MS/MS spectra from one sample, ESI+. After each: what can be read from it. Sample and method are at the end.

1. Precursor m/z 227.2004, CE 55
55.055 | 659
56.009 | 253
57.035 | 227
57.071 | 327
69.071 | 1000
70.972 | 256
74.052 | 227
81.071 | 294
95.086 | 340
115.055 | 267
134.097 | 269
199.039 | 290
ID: Likely formula C14H26O2 ([M+H]+, ion C14H27O2+). RT 5 s.

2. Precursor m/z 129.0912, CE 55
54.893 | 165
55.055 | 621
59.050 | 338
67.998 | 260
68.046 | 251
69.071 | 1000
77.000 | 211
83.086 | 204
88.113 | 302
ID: Likely formula C7H12O2 ([M+H]+, ion C7H13O2+). RT 29 s.
Chance of each structure for C7H12O2 [M+H]+: Cyclohexanecarboxylic acid, O=C(O)C1CCCCC1, p=0.15 | 4-Heptenoic acid, CCC=CCCC(=O)O, p=0.06 | 5-propyloxolan-2-one, CCCC1CCC(=O)O1, p=0.04 | none of these, p=0.75

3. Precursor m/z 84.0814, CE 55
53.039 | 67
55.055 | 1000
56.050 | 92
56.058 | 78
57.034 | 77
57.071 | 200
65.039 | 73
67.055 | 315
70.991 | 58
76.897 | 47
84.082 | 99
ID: Composition C5H10N+; not identified further. RT 26 s.

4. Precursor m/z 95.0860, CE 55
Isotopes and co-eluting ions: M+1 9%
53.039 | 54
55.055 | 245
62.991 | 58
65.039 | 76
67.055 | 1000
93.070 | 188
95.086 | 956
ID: Composition C7H11+; not identified further. RT 13 s.

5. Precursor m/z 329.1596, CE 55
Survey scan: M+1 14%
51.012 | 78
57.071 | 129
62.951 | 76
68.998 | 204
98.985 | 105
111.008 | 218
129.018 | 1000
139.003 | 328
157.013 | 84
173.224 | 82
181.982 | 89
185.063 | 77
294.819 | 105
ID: Composition C16H25O7+; not identified further. Class: Carboxylic acids and derivatives. RT 26 s.
Chance of each structure for C16H26O8 [M+H-H2O]+: CCCCCCCCOC(=O)CC(O)(CC(=O)OC(C)=O)C(=O)O, p=0.10 | CCCCOC(=O)CC(O)(CC(=O)OCCCC)C(=O)OC(C)=O, p=0.09 | CCCCOC(=O)CC(O)(CC(=O)OC(C)=O)C(=O)OCCCC, p=0.09 | 3-acetyloxycarbonyl-3-hydroxy-5-octoxy-5-oxopentanoic acid, CCCCCCCCOC(=O)CC(O)(CC(=O)O)C(=O)OC(C)=O, p=0.05 | CCCCC(CC)COC(=O)CC(O)(CC(=O)OC(C)=O)C(=O)O, p=0.05 | none of these, p=0.62

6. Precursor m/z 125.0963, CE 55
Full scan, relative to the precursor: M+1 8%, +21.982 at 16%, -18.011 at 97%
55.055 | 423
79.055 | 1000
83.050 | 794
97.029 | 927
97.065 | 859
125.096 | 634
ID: Composition C8H13O+; not identified further. RT 29 s.

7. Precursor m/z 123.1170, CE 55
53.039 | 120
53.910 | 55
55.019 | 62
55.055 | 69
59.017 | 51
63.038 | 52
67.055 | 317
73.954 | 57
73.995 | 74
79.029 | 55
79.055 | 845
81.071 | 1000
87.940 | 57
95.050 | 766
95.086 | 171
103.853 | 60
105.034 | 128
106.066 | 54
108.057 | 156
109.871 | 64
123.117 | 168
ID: Composition C9H15+; not identified further. RT 8 s.

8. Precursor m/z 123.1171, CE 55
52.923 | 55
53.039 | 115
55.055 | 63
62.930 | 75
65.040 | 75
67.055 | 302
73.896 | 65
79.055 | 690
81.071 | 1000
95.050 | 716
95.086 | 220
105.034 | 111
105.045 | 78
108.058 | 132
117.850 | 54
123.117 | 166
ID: Composition C9H15+; not identified further. RT 29 s.

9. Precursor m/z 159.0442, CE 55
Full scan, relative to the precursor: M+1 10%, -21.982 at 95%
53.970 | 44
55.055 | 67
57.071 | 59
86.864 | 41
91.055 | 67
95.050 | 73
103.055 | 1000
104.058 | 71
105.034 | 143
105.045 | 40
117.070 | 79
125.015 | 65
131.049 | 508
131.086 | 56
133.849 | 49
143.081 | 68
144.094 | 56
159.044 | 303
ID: Composition C10H7O2+; not identified further. RT 25 s.
Chance of each structure for C10H6O2 [M+H]+: 1,4-Naphthoquinone, O=C1C=CC(=O)c2ccccc21, p=0.30 | 1,2-Naphthoquinone, O=C1C=Cc2ccccc2C1=O, p=0.21 | 3-methylideneindene-1,2-dione, C=C1C(=O)C(=O)c2ccccc21, p=0.03 | none of these, p=0.46

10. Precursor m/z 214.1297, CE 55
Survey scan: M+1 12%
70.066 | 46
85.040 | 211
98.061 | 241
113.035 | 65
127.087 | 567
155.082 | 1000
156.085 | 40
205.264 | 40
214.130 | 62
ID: Likely formula C8H15N5O2 ([M+H]+, ion C8H16N5O2+). Class: Carboxylic acids and derivatives. RT 54 s.
Chance of each structure for C8H15N5O2 [M+H]+: 2-[3-[(2S)-3,6-dioxopiperazin-2-yl]propyl]guanidine, NC(N)=NCCCC1NC(=O)CNC1=O, p=0.46 | none of these, p=0.54

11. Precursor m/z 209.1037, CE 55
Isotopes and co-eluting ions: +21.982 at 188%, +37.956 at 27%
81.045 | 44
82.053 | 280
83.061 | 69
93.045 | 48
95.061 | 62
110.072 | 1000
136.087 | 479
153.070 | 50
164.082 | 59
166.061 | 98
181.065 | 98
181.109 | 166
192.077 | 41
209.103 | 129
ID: Composition C9H13N4O2+; not identified further. Class: Carboxylic acids and derivatives. RT 56 s.

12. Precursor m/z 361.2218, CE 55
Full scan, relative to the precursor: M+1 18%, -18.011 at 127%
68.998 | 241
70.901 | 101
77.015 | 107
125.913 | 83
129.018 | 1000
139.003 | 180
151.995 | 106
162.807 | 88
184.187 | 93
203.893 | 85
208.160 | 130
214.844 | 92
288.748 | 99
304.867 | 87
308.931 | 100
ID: Tributyl citrate, CCCCOC(=O)CC(O)(CC(=O)OCCCC)C(=O)OCCCC or a close isomer (C18H32O7, [M+H]+). Class: Carboxylic acids and derivatives. RT 16 s.
Chance of each structure for C18H32O7 [M+H]+: Tributyl citrate, CCCCOC(=O)CC(O)(CC(=O)OCCCC)C(=O)OCCCC, p=0.39 | tris(2-methylpropyl) 2-hydroxypropane-1,2,3-tricarboxylate, CC(C)COC(=O)CC(O)(CC(=O)OCC(C)C)C(=O)OCC(C)C, p=0.10 | none of these, p=0.51

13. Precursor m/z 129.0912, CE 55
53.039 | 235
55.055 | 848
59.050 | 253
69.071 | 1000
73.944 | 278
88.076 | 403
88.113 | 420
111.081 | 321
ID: Likely formula C7H12O2 ([M+H]+, ion C7H13O2+). RT 8 s.
Chance of each structure for C7H12O2 [M+H]+: Cyclohexanecarboxylic acid, O=C(O)C1CCCCC1, p=0.06 | 5-propyloxolan-2-one, CCCC1CCC(=O)O1, p=0.04 | none of these, p=0.90

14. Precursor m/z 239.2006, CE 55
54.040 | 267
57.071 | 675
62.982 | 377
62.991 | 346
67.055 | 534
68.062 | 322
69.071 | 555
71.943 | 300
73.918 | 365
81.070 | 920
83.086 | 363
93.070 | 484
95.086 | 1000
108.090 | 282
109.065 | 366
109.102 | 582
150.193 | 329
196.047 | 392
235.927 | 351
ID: Composition C15H27O2+; not identified further. RT 5 s.

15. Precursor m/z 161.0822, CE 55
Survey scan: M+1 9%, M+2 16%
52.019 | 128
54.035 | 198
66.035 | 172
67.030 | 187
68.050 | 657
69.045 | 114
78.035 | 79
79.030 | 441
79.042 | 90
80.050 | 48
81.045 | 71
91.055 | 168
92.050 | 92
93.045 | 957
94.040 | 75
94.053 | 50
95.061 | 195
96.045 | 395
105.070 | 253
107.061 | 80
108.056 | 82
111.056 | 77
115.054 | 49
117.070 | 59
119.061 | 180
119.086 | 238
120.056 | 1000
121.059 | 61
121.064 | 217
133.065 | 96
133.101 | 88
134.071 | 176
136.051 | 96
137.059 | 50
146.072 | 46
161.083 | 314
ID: Composition C8H9N4+; not identified further. RT 32 s.

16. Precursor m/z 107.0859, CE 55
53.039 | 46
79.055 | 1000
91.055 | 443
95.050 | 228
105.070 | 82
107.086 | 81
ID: Composition C8H11+; not identified further. RT 30 s.
Chance of each structure for C8H12O [M+H-H2O]+: 2,5-dimethylcyclohexa-2,4-dien-1-ol, CC1=CC=C(C)C(O)C1, p=0.07 | 1,5-dimethylcyclohexa-2,4-dien-1-ol, CC1=CC=CC(C)(O)C1, p=0.06 | 1,4-dimethylcyclohexa-2,4-dien-1-ol, CC1=CCC(C)(O)C=C1, p=0.05 | none of these, p=0.82

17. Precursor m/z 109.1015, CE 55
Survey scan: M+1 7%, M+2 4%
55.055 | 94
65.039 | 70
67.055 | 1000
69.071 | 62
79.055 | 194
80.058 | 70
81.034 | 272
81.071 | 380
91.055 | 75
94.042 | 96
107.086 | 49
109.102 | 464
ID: Composition C8H13+; not identified further. RT 5 s.

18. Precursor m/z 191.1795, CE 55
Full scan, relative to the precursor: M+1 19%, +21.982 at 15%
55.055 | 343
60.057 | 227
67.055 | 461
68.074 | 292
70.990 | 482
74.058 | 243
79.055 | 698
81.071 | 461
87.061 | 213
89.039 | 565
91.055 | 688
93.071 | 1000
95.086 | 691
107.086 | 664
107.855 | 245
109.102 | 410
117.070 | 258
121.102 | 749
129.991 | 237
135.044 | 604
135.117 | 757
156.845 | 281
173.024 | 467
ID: Composition C14H23+; not identified further. RT 15 s.

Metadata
Species: Bacteroides thetaiotaomicron
Instrument: Thermo Q-Exactive HF
Treatment: 13C-labelled inulin tracer
Method: Fmoc-derivatization-LC-HRMS
Material: microbial cells
Time: 24 h
Strain: ATCC 29148
Run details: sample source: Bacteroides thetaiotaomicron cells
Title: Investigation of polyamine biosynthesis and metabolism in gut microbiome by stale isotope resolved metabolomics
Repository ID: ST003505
